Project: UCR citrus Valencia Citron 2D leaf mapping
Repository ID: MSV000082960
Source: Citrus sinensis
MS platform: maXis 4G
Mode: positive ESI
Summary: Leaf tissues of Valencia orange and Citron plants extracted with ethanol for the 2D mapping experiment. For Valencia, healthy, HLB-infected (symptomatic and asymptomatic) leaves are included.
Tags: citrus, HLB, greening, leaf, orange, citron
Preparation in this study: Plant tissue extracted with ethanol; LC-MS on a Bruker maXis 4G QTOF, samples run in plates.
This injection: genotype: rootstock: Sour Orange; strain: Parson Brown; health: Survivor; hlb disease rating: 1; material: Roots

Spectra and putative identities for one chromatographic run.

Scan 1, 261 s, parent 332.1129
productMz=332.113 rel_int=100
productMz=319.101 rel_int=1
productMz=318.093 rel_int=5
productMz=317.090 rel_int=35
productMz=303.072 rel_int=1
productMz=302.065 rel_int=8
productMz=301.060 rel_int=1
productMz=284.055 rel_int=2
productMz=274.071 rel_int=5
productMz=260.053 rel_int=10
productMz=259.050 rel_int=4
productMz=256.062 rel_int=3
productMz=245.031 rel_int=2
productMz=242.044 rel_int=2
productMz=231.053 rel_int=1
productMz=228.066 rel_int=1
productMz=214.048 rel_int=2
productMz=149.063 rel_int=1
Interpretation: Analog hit: buxifoliadine-H | COc1c(O)ccc2c(=O)c3c(O)cc(O)c(OC)c3n(C)c12 | [M+H]+ | delta +14.0157 | +CH2. Likely C17H17NO6, observed as [M+H]+. The formula is firmer than the structure.
Peaks:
214.048 C12H8NO3+
228.066 C13H10NO3+
242.044 C13H8NO4+ loss of C4H10O2
256.062 C14H10NO4+ loss of C3H8O2
260.053 C13H10NO5+ loss of C4H8O
274.071 C14H12NO5+ loss of C3H6O
284.055 C15H10NO5+ loss of C2H8O
302.065 C15H12NO6+ loss of C2H6
332.113 C17H18NO6+ (precursor)

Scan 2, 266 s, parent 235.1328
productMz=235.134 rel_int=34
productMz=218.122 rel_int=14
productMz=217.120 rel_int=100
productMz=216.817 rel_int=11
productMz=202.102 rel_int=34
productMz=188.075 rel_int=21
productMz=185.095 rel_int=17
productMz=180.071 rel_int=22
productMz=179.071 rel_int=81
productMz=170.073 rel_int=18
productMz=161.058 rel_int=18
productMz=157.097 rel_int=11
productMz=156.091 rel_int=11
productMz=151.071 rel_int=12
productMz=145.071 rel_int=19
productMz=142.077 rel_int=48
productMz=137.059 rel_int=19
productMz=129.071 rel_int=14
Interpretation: Ion formula C14H19O3+; adduct and structure open. Estimated probability 0.99.
Structure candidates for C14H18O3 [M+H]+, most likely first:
0.25 Stiripentol, CC(C)(C)C(O)C=Cc1ccc2c(c1)OCO2
0.75 other
Peaks:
129.071 C10H9+
137.059 C8H9O2+ loss of C6H10O
179.071 C10H11O3+ loss of C4H8
185.095 C13H13O+ loss of CH6O2
217.120 C14H17O2+ loss of H2O
235.134 C14H19O3+ (precursor)

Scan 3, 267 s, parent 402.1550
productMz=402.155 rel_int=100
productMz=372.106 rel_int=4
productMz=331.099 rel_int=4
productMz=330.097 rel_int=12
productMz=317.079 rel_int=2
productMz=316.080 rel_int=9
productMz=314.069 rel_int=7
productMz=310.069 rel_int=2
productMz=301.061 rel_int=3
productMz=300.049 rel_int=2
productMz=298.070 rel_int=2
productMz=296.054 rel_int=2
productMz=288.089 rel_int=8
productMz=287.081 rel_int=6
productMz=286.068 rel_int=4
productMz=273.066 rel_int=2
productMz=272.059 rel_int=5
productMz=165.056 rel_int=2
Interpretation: Likely formula C21H23NO7 ([M+H]+, ion C21H24NO7+). Estimated probability 0.95.
Peaks:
165.056 C9H9O3+
288.089 C15H14NO5+
298.070 C16H12NO5+
300.049 C15H10NO6+
314.069 C16H12NO6+ loss of C5H12O
316.080 C16H14NO6+ loss of C5H10O
317.079 C20H13O4+ loss of CH11NO3
330.097 C17H16NO6+ loss of C4H8O
372.106 C19H18NO7+ loss of C2H6
402.155 C21H24NO7+ (precursor)

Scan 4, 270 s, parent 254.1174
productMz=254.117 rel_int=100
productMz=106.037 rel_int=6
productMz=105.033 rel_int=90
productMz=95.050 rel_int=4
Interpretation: Ion formula C16H16NO2+; adduct and structure open. Estimated probability 0.98.
Peaks:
105.033 C7H5O+
254.117 C16H16NO2+ (precursor)

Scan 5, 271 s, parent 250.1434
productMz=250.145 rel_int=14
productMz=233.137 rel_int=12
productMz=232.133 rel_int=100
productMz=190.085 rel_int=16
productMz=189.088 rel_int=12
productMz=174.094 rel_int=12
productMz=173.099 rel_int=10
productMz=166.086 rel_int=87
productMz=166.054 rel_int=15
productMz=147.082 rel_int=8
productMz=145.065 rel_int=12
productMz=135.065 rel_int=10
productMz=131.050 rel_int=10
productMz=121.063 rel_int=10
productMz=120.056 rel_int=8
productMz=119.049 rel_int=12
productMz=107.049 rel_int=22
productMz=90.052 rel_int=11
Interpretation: Tentative composition C14H20NO3+. Estimated probability 0.83.
Peaks:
107.049 C7H7O+
119.049 C8H7O+
121.063 C8H9O+
131.050 C9H7O+
145.065 C10H9O+
147.082 C10H11O+
166.086 C9H12NO2+ loss of C5H8O
190.085 C11H12NO2+ loss of C3H8O
232.133 C14H18NO2+ loss of H2O
250.145 C14H20NO3+ (precursor)

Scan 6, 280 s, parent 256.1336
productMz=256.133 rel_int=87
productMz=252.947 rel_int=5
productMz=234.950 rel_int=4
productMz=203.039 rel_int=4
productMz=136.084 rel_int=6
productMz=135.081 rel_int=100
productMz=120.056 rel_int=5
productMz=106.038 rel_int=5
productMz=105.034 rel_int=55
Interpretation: Ion formula C16H18NO2+; adduct and structure open. Estimated probability 1.00.
Peaks:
105.034 C7H5O+
135.081 C9H11O+
256.133 C16H18NO2+ (precursor)

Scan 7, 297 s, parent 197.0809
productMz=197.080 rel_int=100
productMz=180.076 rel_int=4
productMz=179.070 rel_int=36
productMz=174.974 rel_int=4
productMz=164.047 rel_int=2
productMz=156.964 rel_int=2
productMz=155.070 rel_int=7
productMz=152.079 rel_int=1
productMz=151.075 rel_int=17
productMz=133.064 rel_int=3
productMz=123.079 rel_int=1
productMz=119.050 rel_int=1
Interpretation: Formula C10H12O4, ion [M+H]+. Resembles Xanthoxylin (COc1cc(O)c(C(C)=O)c(OC)c1) but not peak for peak; possibly an isomer.
Peaks:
119.050 C8H7O+ loss of C2H6O3
123.079 C8H11O+ loss of C2H2O3
133.064 C9H9O+ loss of CH2O2 + H2O
151.075 C9H11O2+ loss of CH2O2
155.070 C8H11O3+ loss of C2H2O
179.070 C10H11O3+ loss of H2O
197.080 C10H13O4+ (precursor)

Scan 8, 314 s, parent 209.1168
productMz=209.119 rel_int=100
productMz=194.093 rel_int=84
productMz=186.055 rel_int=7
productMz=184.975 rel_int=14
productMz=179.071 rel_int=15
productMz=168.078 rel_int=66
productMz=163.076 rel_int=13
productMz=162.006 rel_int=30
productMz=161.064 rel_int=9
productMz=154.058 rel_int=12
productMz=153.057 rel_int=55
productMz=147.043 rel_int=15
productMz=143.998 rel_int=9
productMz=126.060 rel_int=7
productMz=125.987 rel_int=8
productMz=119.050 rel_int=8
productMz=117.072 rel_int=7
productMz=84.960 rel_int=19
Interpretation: Ion formula C12H17O3+; adduct and structure open. Estimated probability 0.98.
Structure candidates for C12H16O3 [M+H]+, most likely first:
0.32 Elemicin, C=CCc1cc(OC)c(OC)c(OC)c1
0.20 gamma-Asarone, C=CCc1cc(OC)c(OC)cc1OC
0.09 alpha-Asarone, CC=Cc1cc(OC)c(OC)cc1OC
0.39 other
Peaks:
119.050 C8H7O+ loss of C4H10O2
147.043 C9H7O2+ loss of C3H10O
163.076 C10H11O2+ loss of C2H6O
179.071 C10H11O3+ loss of C2H6
209.119 C12H17O3+ (precursor)

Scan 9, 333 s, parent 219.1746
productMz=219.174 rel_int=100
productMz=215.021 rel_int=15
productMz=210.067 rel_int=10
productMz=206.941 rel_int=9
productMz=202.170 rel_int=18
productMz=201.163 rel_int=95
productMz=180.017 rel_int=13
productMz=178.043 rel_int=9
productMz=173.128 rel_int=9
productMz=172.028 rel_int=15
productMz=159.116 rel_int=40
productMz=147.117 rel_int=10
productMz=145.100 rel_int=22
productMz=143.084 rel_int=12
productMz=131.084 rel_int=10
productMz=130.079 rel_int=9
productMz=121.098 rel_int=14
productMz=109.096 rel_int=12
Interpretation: Ion formula C15H23O+; adduct and structure open. Estimated probability 0.99.
Peaks:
131.084 C10H11+ loss of C5H12O
145.100 C11H13+ loss of C4H10O
147.117 C11H15+ loss of C4H8O
159.116 C12H15+ loss of C3H8O
201.163 C15H21+ loss of H2O
219.174 C15H23O+ (precursor)

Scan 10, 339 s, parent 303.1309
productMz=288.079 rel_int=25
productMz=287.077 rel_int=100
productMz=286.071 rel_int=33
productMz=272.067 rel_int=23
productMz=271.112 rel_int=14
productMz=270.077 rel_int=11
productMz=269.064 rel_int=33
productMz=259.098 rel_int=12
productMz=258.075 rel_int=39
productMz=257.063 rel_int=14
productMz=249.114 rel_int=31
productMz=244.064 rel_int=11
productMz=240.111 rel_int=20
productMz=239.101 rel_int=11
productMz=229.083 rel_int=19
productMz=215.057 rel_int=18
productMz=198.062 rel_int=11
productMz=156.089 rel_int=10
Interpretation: No confident match or formula.

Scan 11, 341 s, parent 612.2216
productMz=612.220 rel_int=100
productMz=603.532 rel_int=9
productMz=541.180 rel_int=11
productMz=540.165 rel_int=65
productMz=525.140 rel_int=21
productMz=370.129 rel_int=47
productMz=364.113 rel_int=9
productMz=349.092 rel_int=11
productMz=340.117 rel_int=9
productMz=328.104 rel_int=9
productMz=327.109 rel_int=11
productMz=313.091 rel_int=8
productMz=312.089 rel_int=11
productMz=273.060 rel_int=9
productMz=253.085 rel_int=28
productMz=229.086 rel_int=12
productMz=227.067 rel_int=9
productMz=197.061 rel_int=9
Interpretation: Unassigned.

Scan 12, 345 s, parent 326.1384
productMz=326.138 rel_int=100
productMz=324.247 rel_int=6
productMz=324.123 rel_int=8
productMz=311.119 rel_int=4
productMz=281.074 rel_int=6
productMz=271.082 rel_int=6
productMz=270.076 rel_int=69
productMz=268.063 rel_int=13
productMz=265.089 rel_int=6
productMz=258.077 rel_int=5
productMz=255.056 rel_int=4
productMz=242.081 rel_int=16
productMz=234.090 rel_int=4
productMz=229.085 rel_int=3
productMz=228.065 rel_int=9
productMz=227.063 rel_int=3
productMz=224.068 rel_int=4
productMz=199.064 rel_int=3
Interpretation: Likely formula C19H19NO4 ([M+H]+, ion C19H20NO4+). Estimated probability 0.91.
Structure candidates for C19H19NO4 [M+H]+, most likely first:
0.06 Glycocitrine-I, CC(C)=CCc1c(O)cc(O)c2c(=O)c3cccc(O)c3n(C)c12
0.05 Buxifoliadine C, COc1cc2[nH]c3c(O)cccc3c(=O)c2c(O)c1CC=C(C)C
0.89 other
Peaks:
228.065 C13H10NO3+ loss of C6H10O
229.085 C14H13O3+ loss of C5H7NO
234.090 C16H12NO+ loss of C3H8O3
242.081 C14H12NO3+ loss of C5H8O
258.077 C14H12NO4+ loss of C5H8
270.076 C15H12NO4+ loss of C4H8
326.138 C19H20NO4+ (precursor)

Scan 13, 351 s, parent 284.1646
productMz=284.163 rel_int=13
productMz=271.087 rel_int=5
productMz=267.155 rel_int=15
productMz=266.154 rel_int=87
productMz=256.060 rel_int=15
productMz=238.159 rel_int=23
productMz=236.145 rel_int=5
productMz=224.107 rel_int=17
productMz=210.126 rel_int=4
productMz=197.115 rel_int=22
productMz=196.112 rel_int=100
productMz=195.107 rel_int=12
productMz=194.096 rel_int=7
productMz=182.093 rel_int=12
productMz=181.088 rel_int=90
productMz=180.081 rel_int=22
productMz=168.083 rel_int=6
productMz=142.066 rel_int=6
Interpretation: Likely formula C18H21NO2 ([M+H]+, ion C18H22NO2+). Estimated probability 0.90.
Peaks:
142.066 C10H8N+
180.081 C13H10N+
194.096 C14H12N+ loss of C4H10O2
196.112 C14H14N+ loss of C4H8O2
210.126 C15H16N+ loss of C3H6O2
224.107 C15H14NO+ loss of C3H8O
236.145 C17H18N+ loss of CH4O2
238.159 C17H20N+ loss of CH2O2
266.154 C18H20NO+ loss of H2O
284.163 C18H22NO2+ (precursor)

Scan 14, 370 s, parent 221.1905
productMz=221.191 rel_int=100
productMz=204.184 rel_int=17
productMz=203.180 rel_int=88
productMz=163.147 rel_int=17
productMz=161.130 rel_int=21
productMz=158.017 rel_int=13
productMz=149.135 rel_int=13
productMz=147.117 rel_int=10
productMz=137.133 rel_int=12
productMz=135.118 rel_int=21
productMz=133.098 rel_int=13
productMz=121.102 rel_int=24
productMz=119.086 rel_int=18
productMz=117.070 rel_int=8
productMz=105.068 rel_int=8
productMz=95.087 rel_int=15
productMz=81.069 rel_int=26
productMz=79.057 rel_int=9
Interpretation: Ion formula C15H25O+; adduct and structure open. Estimated probability 1.00.
Peaks:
81.069 C6H9+
117.070 C9H9+
119.086 C9H11+
121.102 C9H13+
135.118 C10H15+ loss of C5H10O
137.133 C10H17+ loss of C5H8O
147.117 C11H15+ loss of C4H10O
163.147 C12H19+ loss of C3H6O
203.180 C15H23+ loss of H2O
221.191 C15H25O+ (precursor)

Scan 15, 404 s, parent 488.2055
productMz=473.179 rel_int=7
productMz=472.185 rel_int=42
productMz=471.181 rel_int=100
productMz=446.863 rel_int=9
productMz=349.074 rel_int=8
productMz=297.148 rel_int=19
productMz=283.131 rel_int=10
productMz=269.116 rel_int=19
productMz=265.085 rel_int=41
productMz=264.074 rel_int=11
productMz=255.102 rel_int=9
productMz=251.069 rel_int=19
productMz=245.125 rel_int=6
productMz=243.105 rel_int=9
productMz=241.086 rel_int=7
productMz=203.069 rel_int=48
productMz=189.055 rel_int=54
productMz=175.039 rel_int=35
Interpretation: Likely formula C29H26O6 ([M+NH4]+, ion C29H30NO6+). Estimated probability 0.96.
Peaks:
175.039 C10H7O3+
189.055 C11H9O3+
203.069 C12H11O3+
241.086 C15H13O3+
251.069 C16H11O3+
255.102 C16H15O3+
265.085 C17H13O3+
269.116 C17H17O3+
283.131 C18H19O3+
297.148 C19H21O3+
471.181 C29H27O6+ loss of NH3

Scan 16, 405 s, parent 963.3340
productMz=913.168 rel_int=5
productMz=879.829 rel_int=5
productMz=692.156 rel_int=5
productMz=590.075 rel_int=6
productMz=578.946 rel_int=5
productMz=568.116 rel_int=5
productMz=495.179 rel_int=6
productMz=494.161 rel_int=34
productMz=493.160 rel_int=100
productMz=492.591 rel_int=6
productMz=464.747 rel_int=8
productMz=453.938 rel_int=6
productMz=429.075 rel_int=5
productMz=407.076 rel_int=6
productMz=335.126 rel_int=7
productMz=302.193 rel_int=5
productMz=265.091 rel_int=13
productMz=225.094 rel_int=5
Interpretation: Likely formula C29H26O6 ([2M+Na]+, ion C58H52NaO12+). This ion alone may not settle the call. Estimated probability 0.92.

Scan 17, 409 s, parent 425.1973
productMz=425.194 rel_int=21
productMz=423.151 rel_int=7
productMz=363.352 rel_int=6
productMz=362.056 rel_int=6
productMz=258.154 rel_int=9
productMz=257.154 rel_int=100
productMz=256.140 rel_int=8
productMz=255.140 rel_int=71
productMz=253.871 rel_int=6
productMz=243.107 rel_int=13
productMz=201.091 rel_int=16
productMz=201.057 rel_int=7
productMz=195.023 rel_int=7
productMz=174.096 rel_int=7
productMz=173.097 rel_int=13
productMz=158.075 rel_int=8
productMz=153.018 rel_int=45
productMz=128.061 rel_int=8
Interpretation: Likely formula C25H28O6 ([M+H]+, ion C25H29O6+). Estimated probability 0.92.
Structure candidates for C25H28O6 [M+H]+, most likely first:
0.40 Sigmoidin A, CC(C)=CCc1cc(C2CC(=O)c3c(O)cc(O)cc3O2)c(CC=C(C)C)c(O)c1O
0.03 CC(C)=CCc1c(CCC(=O)c2c(O)cc(O)cc2O)cc2c(c1O)OC(C)(C)C=C2 (in silico)
0.03 CC(C)=CCc1cc(C=CC(=O)c2c(O)cc(O)cc2O)c(CC=C(C)C)c(O)c1O (in silico)
0.54 other
Peaks:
153.018 C7H5O4+
173.097 C12H13O+
201.091 C13H13O2+
255.140 C17H19O2+
257.154 C17H21O2+
425.194 C25H29O6+ (precursor)

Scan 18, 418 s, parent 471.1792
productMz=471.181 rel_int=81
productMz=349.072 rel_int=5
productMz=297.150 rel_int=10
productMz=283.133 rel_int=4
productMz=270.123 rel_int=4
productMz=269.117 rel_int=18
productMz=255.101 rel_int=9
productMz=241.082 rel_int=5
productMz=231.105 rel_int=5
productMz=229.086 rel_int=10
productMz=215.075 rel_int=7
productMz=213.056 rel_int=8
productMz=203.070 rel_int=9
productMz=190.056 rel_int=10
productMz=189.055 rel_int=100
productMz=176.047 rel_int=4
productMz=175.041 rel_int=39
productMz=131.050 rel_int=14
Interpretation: Likely formula C29H26O6 ([M+H]+, ion C29H27O6+). Estimated probability 0.90.
Peaks:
131.050 C9H7O+
189.055 C11H9O3+
203.070 C12H11O3+
213.056 C13H9O3+
229.086 C14H13O3+
255.101 C16H15O3+
269.117 C17H17O3+
283.133 C18H19O3+
297.150 C19H21O3+
349.072 C20H13O6+
471.181 C29H27O6+ (precursor)

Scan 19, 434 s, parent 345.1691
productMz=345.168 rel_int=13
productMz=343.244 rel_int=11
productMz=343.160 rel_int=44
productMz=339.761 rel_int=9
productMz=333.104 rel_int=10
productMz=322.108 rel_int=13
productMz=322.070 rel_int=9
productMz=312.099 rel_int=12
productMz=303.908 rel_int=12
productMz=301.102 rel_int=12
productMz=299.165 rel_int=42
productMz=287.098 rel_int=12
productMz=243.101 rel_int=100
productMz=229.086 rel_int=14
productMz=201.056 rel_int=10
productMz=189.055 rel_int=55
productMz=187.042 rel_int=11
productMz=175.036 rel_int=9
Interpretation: Ion formula C20H25O5+; adduct and structure open. Estimated probability 0.98.
Peaks:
189.055 C11H9O3+
201.056 C12H9O3+
229.086 C14H13O3+
243.101 C15H15O3+
299.165 C19H23O3+ loss of CH2O2
345.168 C20H25O5+ (precursor)

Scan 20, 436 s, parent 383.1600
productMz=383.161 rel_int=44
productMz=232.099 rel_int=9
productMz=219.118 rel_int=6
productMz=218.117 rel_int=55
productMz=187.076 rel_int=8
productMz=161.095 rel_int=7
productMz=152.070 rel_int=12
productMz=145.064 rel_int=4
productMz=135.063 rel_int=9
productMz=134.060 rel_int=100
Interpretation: Likely formula C21H22N2O5 ([M+H]+, ion C21H23N2O5+). Estimated probability 0.95.
Peaks:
134.060 C8H8NO+
145.064 C10H9O+
152.070 C8H10NO2+
161.095 C11H13O+
187.076 C12H11O2+
218.117 C13H16NO2+
383.161 C21H23N2O5+ (precursor)
